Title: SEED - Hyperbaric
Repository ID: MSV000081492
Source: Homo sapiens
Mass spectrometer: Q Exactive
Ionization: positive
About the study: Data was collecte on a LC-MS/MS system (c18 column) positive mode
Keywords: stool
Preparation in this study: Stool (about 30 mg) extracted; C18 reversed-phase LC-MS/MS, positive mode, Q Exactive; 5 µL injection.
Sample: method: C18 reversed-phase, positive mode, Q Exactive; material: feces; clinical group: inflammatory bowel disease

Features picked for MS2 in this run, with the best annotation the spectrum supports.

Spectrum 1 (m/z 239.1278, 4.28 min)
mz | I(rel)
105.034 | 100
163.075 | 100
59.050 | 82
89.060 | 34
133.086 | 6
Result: C13H19O4+; most likely C13H18O4 as [M+H]+. No structure assigned. (p = 0.97).
Assigned peaks: 163.075 C10H11O2+ (C3H8O2 lost) | 133.086 C6H13O3+ | 105.034 C7H5O+ | 89.060 C4H9O2+ | 59.050 C3H7O+
Possible structures for C13H18O4 [M+H]+ (probability): 2-[2-(2-methoxyethoxy)ethoxy]-1-phenylethanone, COCCOCCOCC(=O)c1ccccc1, p=0.14 | 1-(2-hydroxypropoxy)propan-2-yl benzoate, CC(O)COCC(C)OC(=O)c1ccccc1, p=0.09 | not listed, p=0.77

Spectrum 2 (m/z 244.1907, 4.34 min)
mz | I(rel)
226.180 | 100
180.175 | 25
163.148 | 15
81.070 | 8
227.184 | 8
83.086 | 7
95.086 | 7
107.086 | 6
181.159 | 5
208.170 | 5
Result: C13H26NO3+; most likely C13H25NO3 as [M+H]+. No structure assigned. Likely class: Fatty Acyls. (p = 0.99).
Assigned peaks: 226.180 C13H24NO2+ (H2O lost) | 208.170 C13H22NO+ (2 H2O lost) | 181.159 C12H21O+ (CH5NO2 lost) | 180.175 C12H22N+ (CH2O2 + H2O lost) | 163.148 C12H19+ (CH7NO3 lost) | 107.086 C8H11+ | 95.086 C7H11+ | 83.086 C6H11+ | 81.070 C6H9+
Possible structures for C13H25NO3 [M+H]+ (probability): 13-amino-13-oxotridecanoic acid, NC(=O)CCCCCCCCCCCC(=O)O (in silico), p=0.21 | not listed, p=0.79

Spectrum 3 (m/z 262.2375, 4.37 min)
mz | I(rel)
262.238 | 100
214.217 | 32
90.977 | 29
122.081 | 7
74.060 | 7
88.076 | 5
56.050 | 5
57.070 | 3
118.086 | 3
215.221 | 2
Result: Composition C14H32NO3+; not identified further. Likely class: Organonitrogen compounds. (p = 0.94).
Assigned peaks: 262.238 precursor | 214.217 C13H28NO+ (CH4O2 lost) | 122.081 C4H12NO3+ | 118.086 C5H12NO2+ | 88.076 C4H10NO+ | 74.060 C3H8NO+ | 57.070 C4H9+ | 56.050 C3H6N+
Possible structures for C14H32NO3 [M]+ (probability): CCCCCCCCCC[N+](O)(CCO)CCO (in silico), p=0.15 | not listed, p=0.85

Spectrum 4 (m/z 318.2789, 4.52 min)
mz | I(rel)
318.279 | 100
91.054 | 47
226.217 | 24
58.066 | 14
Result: Composition C21H36NO+; not identified further. Likely class: Benzene and substituted derivatives. (p = 1.00).
Assigned peaks: 318.279 precursor | 226.217 C14H28NO+ (C7H8 lost) | 91.054 C7H7+ | 58.066 C3H8N+

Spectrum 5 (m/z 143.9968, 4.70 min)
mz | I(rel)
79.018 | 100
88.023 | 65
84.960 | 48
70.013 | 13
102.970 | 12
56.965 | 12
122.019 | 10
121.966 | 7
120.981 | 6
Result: Unknown.

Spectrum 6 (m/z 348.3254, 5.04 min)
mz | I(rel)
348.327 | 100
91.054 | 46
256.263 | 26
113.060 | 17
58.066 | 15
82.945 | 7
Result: C23H42NO+; most likely C23H42NO as [M]+. No structure assigned. Likely class: Benzene and substituted derivatives. (p = 0.95).
Assigned peaks: 348.327 precursor | 256.263 C16H34NO+ (C7H8 lost) | 91.054 C7H7+ | 58.066 C3H8N+
Possible structures for C23H42NO [M]+ (probability): C[N+](C)(CCCCCCCCCCCCCCO)Cc1ccccc1 (in silico), p=0.20 | not listed, p=0.80

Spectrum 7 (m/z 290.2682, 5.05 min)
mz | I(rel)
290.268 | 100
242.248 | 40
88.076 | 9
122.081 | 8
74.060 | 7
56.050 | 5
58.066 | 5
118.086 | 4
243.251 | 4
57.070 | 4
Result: C16H36NO3+; most likely C16H35NO3 as [M+H]+. No structure assigned. Likely class: Organonitrogen compounds. (p = 0.90).
Assigned peaks: 290.268 precursor | 242.248 C15H32NO+ (CH4O2 lost) | 122.081 C4H12NO3+ | 118.086 C5H12NO2+ | 88.076 C4H10NO+ | 74.060 C3H8NO+ | 58.066 C3H8N+ | 57.070 C4H9+ | 56.050 C3H6N+
Possible structures for C16H35NO3 [M+H]+ (probability): N,N-bis(2-hydroxyethyl)dodecan-1-amine oxide, CCCCCCCCCCCC[N+]([O-])(CCO)CCO, p=0.49 | not listed, p=0.51

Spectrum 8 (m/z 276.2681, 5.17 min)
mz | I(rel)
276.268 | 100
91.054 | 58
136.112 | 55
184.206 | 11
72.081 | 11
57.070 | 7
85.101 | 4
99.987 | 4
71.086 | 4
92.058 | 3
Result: Composition C19H34N+; not identified further. Likely class: Benzene and substituted derivatives. (p = 1.00).
Assigned peaks: 276.268 precursor | 184.206 C12H26N+ (C7H8 lost) | 136.112 C9H14N+ | 91.054 C7H7+ | 85.101 C6H13+ | 72.081 C4H10N+ | 71.086 C5H11+ | 57.070 C4H9+

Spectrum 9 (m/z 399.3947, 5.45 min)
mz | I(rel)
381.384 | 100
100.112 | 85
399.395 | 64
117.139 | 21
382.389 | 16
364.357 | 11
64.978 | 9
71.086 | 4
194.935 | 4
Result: Composition C24H51N2O2+; not identified further. Likely class: Fatty Acyls. (p = 1.00).
Assigned peaks: 399.395 precursor | 381.384 C24H49N2O+ (H2O lost) | 364.357 C24H46NO+ (H2O + NH3 lost) | 117.139 C6H17N2+ | 100.112 C6H14N+ | 71.086 C5H11+

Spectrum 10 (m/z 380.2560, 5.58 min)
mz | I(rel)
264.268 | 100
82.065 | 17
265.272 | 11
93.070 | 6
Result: C18H38NO5P, seen as [M+H]+: SPBP 18:1;O2. The places of the oxygens and of any double bond are not determined. Class: sphingoid base phosphate.
Assigned peaks: 93.070 C7H9+ | 82.065 C5H8N+

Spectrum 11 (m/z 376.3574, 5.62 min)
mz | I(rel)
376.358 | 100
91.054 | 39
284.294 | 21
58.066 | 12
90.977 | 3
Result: C25H46NO+; most likely C25H46NO as [M]+. No structure assigned. Likely class: Benzene and substituted derivatives. (p = 0.97).
Assigned peaks: 376.358 precursor | 284.294 C18H38NO+ (C7H8 lost) | 91.054 C7H7+ | 58.066 C3H8N+
Possible structures for C25H46NO [M]+ (probability): C[N+](C)(CCCCCCCCCCCCCCCCO)Cc1ccccc1 (in silico), p=0.18 | not listed, p=0.82

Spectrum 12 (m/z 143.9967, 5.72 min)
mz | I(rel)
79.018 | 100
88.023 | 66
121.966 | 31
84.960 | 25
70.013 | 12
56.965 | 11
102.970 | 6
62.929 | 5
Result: Unassigned.

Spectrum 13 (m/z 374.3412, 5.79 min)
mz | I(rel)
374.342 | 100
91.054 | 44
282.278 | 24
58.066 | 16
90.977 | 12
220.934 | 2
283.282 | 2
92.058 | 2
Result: C25H44NO+; most likely C25H44NO as [M]+. No structure assigned. Likely class: Benzene and substituted derivatives. (p = 0.95).
Assigned peaks: 374.342 precursor | 91.054 C7H7+ | 58.066 C3H8N+
Possible structures for C25H44NO [M]+ (probability): benzyl-hexadecanoyl-dimethylazanium, CCCCCCCCCCCCCCCC(=O)[N+](C)(C)Cc1ccccc1, p=0.16 | CC(=O)CCCCCCCCCCCCCC[N+](C)(C)Cc1ccccc1 (in silico), p=0.14 | not listed, p=0.70

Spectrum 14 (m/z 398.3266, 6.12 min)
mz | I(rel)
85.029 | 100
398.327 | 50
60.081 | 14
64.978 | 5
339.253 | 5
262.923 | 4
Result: acylcarnitine; CAR 16:1; C23H43NO4; [M+H]+.
Assigned peaks: 398.327 precursor | 339.253 C20H35O4+ (C3H9N lost) | 85.029 C4H5O2+ | 60.081 C3H10N+

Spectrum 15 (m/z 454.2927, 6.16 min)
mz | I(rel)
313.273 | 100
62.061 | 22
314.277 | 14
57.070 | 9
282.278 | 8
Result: Fragments are those of a lysophosphatidylethanolamine. Mass fits LPE 16:0, C21H44NO7P, as [M+H]+. The spectrum gives chain length, not branching or attachment site.
Assigned peaks: 313.273 C19H37O3+ | 282.278 C18H36NO+ | 62.061 C2H8NO+ | 57.070 C4H9+

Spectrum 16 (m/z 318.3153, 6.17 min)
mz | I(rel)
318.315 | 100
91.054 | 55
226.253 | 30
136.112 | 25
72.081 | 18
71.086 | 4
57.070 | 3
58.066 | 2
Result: Composition C22H40N+; not identified further. Likely class: Benzene and substituted derivatives. (p = 1.00).
Assigned peaks: 318.315 precursor | 226.253 C15H32N+ (C7H8 lost) | 136.112 C9H14N+ | 91.054 C7H7+ | 72.081 C4H10N+ | 71.086 C5H11+ | 58.066 C3H8N+ | 57.070 C4H9+

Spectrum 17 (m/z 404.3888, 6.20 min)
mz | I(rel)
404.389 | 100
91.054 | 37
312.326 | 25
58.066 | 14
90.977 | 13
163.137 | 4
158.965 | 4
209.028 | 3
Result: C27H50NO+; most likely C27H50NO as [M]+. No structure assigned. Likely class: Benzene and substituted derivatives. (p = 0.97).
Assigned peaks: 404.389 precursor | 312.326 C20H42NO+ (C7H8 lost) | 91.054 C7H7+ | 58.066 C3H8N+
Possible structures for C27H50NO [M]+ (probability): C[N+](C)(CCCCCCCCCCCCCCCCCCO)Cc1ccccc1 (in silico), p=0.22 | not listed, p=0.78

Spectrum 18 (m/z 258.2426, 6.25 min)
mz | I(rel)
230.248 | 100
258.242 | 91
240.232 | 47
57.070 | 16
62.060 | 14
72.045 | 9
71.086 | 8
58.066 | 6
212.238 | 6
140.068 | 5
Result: C15H32NO2+; most likely C15H31NO2 as [M+H]+. No structure assigned. Likely class: Carboxylic acids and derivatives. (p = 0.93).
Assigned peaks: 258.242 precursor | 240.232 C15H30NO+ (H2O lost) | 230.248 C14H32NO+ (CO lost) | 212.238 C14H30N+ (CH2O2 lost) | 72.045 C3H6NO+ | 71.086 C5H11+ | 62.060 C2H8NO+ | 58.066 C3H8N+ | 57.070 C4H9+
Possible structures for C15H31NO2 [M+H]+ (probability): CCCCCCCCCCCCN(C=O)CCO (in silico), p=0.20 | not listed, p=0.80

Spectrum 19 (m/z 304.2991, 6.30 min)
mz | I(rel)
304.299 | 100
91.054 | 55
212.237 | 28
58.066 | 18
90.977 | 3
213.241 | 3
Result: [M]+ of C21H38N: Benzododecinium, CCCCCCCCCCCC[N+](C)(C)Cc1ccccc1, or an isomer much like it. Likely class: Benzene and substituted derivatives. (p = 0.97).
Assigned peaks: 304.299 precursor | 212.237 C14H30N+ (C7H8 lost) | 91.054 C7H7+ | 58.066 C3H8N+
Possible structures for C21H38N [M]+ (probability): Benzododecinium, CCCCCCCCCCCC[N+](C)(C)Cc1ccccc1, p=0.97 | not listed, p=0.03

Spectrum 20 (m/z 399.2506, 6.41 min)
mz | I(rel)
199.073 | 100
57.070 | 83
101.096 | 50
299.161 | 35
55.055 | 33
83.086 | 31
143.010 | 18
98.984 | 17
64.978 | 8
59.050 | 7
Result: Composition C18H40O7P+; not identified further. Likely class: Organic phosphoric acids and derivatives. (p = 1.00).
Assigned peaks: 299.161 C12H28O6P+ | 199.073 C6H16O5P+ | 143.010 C2H8O5P+ | 101.096 C6H13O+ | 98.984 H4O4P+ | 83.086 C6H11+ | 59.050 C3H7O+ | 57.070 C4H9+ | 55.055 C4H7+

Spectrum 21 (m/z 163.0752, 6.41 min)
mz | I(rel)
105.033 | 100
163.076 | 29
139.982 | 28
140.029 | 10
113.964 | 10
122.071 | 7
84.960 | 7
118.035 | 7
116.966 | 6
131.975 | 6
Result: Composition C10H11O2+; not identified further. (p = 0.94).
Assigned peaks: 163.076 precursor | 105.033 C7H5O+ (C3H6O lost)
Possible structures (probability): 3-hydroxypropyl benzoate, O=C(OCCCO)c1ccccc1 as [M+H-H2O]+, p=0.05 | Benzoylacetone, CC(=O)CC(=O)c1ccccc1 as [M+H]+, p=0.05 | Allyl benzoate, C=CCOC(=O)c1ccccc1 as [M+H]+, p=0.04 | not listed, p=0.86

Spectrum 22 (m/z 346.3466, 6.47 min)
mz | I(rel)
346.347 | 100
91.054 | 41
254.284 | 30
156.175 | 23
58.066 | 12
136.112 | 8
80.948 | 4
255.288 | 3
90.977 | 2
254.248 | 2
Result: Composition C24H44N+; not identified further. Likely class: Benzene and substituted derivatives. (p = 1.00).
Assigned peaks: 346.347 precursor | 254.284 C17H36N+ (C7H8 lost) | 156.175 C10H22N+ | 136.112 C9H14N+ | 91.054 C7H7+ | 58.066 C3H8N+

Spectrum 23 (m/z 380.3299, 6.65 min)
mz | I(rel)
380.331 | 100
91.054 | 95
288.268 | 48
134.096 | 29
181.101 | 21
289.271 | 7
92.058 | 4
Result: C27H42N+; most likely C27H42N as [M]+. No structure assigned. Likely class: Benzene and substituted derivatives. (p = 0.98).
Assigned peaks: 380.331 precursor | 288.268 C20H34N+ (C7H8 lost) | 181.101 C14H13+ | 134.096 C9H12N+ | 91.054 C7H7+
Possible structures for C27H42N [M]+ (probability): dibenzyl-dodecyl-methylazanium, CCCCCCCCCCCC[N+](C)(Cc1ccccc1)Cc1ccccc1, p=0.48 | not listed, p=0.52

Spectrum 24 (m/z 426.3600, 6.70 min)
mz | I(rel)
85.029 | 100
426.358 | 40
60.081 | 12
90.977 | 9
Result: Composition C25H48NO4+; not identified further. Likely class: Fatty Acyls. (p = 1.00).
Assigned peaks: 426.358 precursor | 85.029 C4H5O2+ | 60.081 C3H10N+

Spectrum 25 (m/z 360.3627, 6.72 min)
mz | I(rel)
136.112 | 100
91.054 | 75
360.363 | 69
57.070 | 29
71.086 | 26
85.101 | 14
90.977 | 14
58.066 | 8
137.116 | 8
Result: Composition C25H46N+; not identified further. Likely class: Benzene and substituted derivatives. (p = 1.00).
Assigned peaks: 360.363 precursor | 136.112 C9H14N+ | 91.054 C7H7+ | 85.101 C6H13+ | 71.086 C5H11+ | 58.066 C3H8N+ | 57.070 C4H9+

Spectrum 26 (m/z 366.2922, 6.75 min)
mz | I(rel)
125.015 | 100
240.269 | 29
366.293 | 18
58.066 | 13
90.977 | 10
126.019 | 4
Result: Composition C23H41ClN+; not identified further. Likely class: Benzene and substituted derivatives. (p = 0.98).
Assigned peaks: 366.293 precursor | 240.269 C16H34N+ | 125.015 C7H6Cl+ | 58.066 C3H8N+
Possible structures (probability): (4-chlorophenyl)methyl-dimethyl-tetradecylazanium, CCCCCCCCCCCCCC[N+](C)(C)Cc1ccc(Cl)cc1 as [M]+, p=0.30 | (2-chlorophenyl)methyl-dimethyl-tetradecylazanium, CCCCCCCCCCCCCC[N+](C)(C)Cc1ccccc1Cl as [M]+, p=0.27 | N-[(4-chlorophenyl)methyl]hexadecan-1-amine, CCCCCCCCCCCCCCCCNCc1ccc(Cl)cc1 as [M+H]+, p=0.06 | N-[(3-chlorophenyl)methyl]hexadecan-1-amine, CCCCCCCCCCCCCCCCNCc1cccc(Cl)c1 as [M+H]+, p=0.06 | not listed, p=0.31

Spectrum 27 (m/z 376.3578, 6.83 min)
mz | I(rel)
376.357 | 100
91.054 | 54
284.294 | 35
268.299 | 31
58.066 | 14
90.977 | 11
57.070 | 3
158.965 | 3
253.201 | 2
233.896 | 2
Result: C25H46NO+; most likely C25H46NO as [M]+. No structure assigned. Likely class: Benzene and substituted derivatives. (p = 0.92).
Assigned peaks: 376.357 precursor | 284.294 C18H38NO+ (C7H8 lost) | 91.054 C7H7+ | 58.066 C3H8N+ | 57.070 C4H9+
Possible structures for C25H46NO [M]+ (probability): benzyl-(2-hydroxyhexadecyl)-dimethylazanium, CCCCCCCCCCCCCCC(O)C[N+](C)(C)Cc1ccccc1, p=0.46 | not listed, p=0.54

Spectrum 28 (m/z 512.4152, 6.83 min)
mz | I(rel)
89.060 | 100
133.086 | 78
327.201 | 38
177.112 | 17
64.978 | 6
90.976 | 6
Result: C26H58NO8+; most likely C26H54O8 as [M+NH4]+. No structure assigned. Likely class: Organooxygen compounds. (p = 0.96).
Assigned peaks: 327.201 C14H31O8+ | 177.112 C8H17O4+ | 133.086 C6H13O3+ | 89.060 C4H9O2+
Possible structures for C26H54O8 [M+NH4]+ (probability): Dodecylheptaglycol, CCCCCCCCCCCCOCCOCCOCCOCCOCCOCCOCCO, p=0.30 | CCCCCCCCCCC(C)OCCOCCOCCOCCOCCOCCOCCO (in silico), p=0.05 | not listed, p=0.65

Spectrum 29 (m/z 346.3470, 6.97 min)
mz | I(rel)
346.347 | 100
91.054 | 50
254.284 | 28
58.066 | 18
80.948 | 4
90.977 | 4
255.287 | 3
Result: Composition C24H44N+; not identified further. Likely class: Benzene and substituted derivatives. (p = 1.00).
Assigned peaks: 346.347 precursor | 254.284 C17H36N+ (C7H8 lost) | 91.054 C7H7+ | 58.066 C3H8N+

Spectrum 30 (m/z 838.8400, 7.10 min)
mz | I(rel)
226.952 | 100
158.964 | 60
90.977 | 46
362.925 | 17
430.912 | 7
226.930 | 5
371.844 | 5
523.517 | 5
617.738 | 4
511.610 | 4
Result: No annotation.

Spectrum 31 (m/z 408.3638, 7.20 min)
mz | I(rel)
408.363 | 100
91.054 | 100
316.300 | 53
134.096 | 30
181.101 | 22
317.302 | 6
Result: C29H46N+; most likely C29H46N as [M]+. No structure assigned. Likely class: Benzene and substituted derivatives. (p = 0.95).
Assigned peaks: 408.363 precursor | 316.300 C22H38N+ (C7H8 lost) | 181.101 C14H13+ | 134.096 C9H12N+ | 91.054 C7H7+
Possible structures for C29H46N [M]+ (probability): CCCCCCCCCCCCCC[N+](C)(Cc1ccccc1)Cc1ccccc1 (in silico), p=0.17 | not listed, p=0.83

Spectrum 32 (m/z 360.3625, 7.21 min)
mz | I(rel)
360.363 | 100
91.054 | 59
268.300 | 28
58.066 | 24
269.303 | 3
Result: [M]+ of C25H46N: Cetalkonium, CCCCCCCCCCCCCCCC[N+](C)(C)Cc1ccccc1, or an isomer much like it. Likely class: Benzene and substituted derivatives. (p = 0.97).
Assigned peaks: 360.363 precursor | 268.300 C18H38N+ (C7H8 lost) | 91.054 C7H7+ | 58.066 C3H8N+
Possible structures for C25H46N [M]+ (probability): Cetalkonium, CCCCCCCCCCCCCCCC[N+](C)(C)Cc1ccccc1, p=0.97 | not listed, p=0.03

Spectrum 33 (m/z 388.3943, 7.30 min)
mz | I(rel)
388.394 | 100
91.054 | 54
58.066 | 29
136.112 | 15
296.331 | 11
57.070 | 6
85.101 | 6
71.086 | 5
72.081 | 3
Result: [M]+ of C27H50N: N-Benzyldimethylstearyl ammonium, CCCCCCCCCCCCCCCCCC[N+](C)(C)Cc1ccccc1, or an isomer much like it. Likely class: Benzene and substituted derivatives. (p = 0.92).
Assigned peaks: 388.394 precursor | 296.331 C20H42N+ (C7H8 lost) | 136.112 C9H14N+ | 91.054 C7H7+ | 85.101 C6H13+ | 72.081 C4H10N+ | 71.086 C5H11+ | 58.066 C3H8N+ | 57.070 C4H9+
Possible structures for C27H50N [M]+ (probability): N-Benzyldimethylstearyl ammonium, CCCCCCCCCCCCCCCCCC[N+](C)(C)Cc1ccccc1, p=0.46 | not listed, p=0.54

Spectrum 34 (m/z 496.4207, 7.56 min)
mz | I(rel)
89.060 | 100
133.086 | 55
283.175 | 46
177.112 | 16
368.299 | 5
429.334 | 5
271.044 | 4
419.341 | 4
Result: C26H58NO7+; most likely C26H54O7 as [M+NH4]+. No structure assigned. Likely class: Organooxygen compounds. (p = 0.91).
Assigned peaks: 283.175 C12H27O7+
Possible structures for C26H54O7 [M+NH4]+ (probability): 3,6,9,12,15,18-Hexaoxadotriacontan-1-ol, CCCCCCCCCCCCCCOCCOCCOCCOCCOCCOCCO, p=0.30 | CCCCCCCCCCCCC(C)OCCOCCOCCOCCOCCOCCO (in silico), p=0.07 | not listed, p=0.63

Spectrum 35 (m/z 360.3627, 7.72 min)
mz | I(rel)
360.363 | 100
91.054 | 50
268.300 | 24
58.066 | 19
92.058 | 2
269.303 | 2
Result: Composition C25H46N+; not identified further. Likely class: Benzene and substituted derivatives. (p = 1.00).
Assigned peaks: 360.363 precursor | 268.300 C18H38N+ (C7H8 lost) | 91.054 C7H7+ | 58.066 C3H8N+

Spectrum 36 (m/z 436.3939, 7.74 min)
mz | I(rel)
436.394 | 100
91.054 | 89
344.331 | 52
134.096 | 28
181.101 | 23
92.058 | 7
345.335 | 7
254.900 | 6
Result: C31H50N+; most likely C31H50N as [M]+. No structure assigned. Likely class: Benzene and substituted derivatives. (p = 0.96).
Assigned peaks: 436.394 precursor | 344.331 C24H42N+ (C7H8 lost) | 181.101 C14H13+ | 134.096 C9H12N+ | 91.054 C7H7+
Possible structures (probability): dibenzyl-hexadecyl-methylazanium, CCCCCCCCCCCCCCCC[N+](C)(Cc1ccccc1)Cc1ccccc1 as [M]+, p=0.44 | N,N-dibenzylheptadecan-1-amine, CCCCCCCCCCCCCCCCCN(Cc1ccccc1)Cc1ccccc1 as [M+H]+, p=0.03 | not listed, p=0.53

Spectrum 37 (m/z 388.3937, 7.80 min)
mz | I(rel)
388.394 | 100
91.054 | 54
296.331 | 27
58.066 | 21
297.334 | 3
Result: [M]+ of C27H50N: N-Benzyldimethylstearyl ammonium, CCCCCCCCCCCCCCCCCC[N+](C)(C)Cc1ccccc1, or an isomer much like it. Likely class: Benzene and substituted derivatives. (p = 0.96).
Assigned peaks: 388.394 precursor | 296.331 C20H42N+ (C7H8 lost) | 91.054 C7H7+ | 58.066 C3H8N+
Possible structures for C27H50N [M]+ (probability): N-Benzyldimethylstearyl ammonium, CCCCCCCCCCCCCCCCCC[N+](C)(C)Cc1ccccc1, p=0.48 | not listed, p=0.52

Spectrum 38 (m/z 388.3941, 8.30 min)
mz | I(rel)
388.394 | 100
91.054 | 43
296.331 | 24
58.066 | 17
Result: Composition C27H50N+; not identified further. Likely class: Benzene and substituted derivatives. (p = 1.00).
Assigned peaks: 388.394 precursor | 296.331 C20H42N+ (C7H8 lost) | 91.054 C7H7+ | 58.066 C3H8N+
